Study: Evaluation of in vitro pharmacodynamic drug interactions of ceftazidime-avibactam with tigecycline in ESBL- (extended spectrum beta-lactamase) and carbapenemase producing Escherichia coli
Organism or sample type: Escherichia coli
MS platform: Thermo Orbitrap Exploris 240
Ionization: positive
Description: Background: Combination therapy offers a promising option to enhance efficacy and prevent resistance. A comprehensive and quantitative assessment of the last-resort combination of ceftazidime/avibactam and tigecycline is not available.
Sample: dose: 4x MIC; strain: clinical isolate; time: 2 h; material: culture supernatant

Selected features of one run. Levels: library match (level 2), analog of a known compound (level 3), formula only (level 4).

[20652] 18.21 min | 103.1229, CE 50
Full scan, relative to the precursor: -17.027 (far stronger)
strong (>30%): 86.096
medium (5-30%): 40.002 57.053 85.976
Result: Ion C5H15N2+, likely [M+H]+ of C5H14N2; structure open. Likely class: Organonitrogen compounds. Estimated probability 0.94.
Chance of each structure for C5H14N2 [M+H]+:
  Cadaverine, NCCCCCN: 37%
  Dimethylaminopropylamine, CN(C)CCCN: 5%
  N-Isopropylethylenediamine, CC(C)NCCN: 5%
  none of these: 53%
Peaks:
  86.096 C5H12N+ loss of NH3

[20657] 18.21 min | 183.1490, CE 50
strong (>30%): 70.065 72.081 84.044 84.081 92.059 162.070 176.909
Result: The ion is C10H19N2O+. Estimated probability 0.99.
Peaks:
  70.065 C4H8N+
  72.081 C4H10N+
  84.044 C4H6NO+ loss of C6H13N
  84.081 C5H10N+ loss of C5H9NO

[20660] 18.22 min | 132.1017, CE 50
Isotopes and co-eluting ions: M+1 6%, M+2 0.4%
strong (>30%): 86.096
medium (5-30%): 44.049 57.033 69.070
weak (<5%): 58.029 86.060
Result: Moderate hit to Leucine, CC(C)CC(N)C(=O)O; C6H13NO2 as [M+H]+. The formula is firmer than the structure. Ambiguous: Norleucine (CCCCC(N)C(=O)O) fits too.
Peaks:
  44.049 C2H6N+ loss of C4H8O2
  69.070 C5H9+ loss of CH5NO2
  86.096 C5H12N+ loss of CH2O2

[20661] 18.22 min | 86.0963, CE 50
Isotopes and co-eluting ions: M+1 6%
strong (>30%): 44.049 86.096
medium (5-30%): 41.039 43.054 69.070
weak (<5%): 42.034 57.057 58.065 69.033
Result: The ion is C5H12N+. May be an in-source fragment. Estimated probability 1.00.
Peaks:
  41.039 C3H5+ loss of C2H7N
  42.034 C2H4N+ loss of C3H8
  43.054 C3H7+ loss of C2H5N
  44.049 C2H6N+ loss of C3H6
  69.070 C5H9+ loss of NH3
  86.096 precursor

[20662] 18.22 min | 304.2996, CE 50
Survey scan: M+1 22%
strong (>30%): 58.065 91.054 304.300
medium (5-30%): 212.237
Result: The ion is C21H38N+. Likely class: Benzene and substituted derivatives. Estimated probability 1.00.
Peaks:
  58.065 C3H8N+
  91.054 C7H7+
  212.237 C14H30N+ loss of C7H8
  304.300 precursor
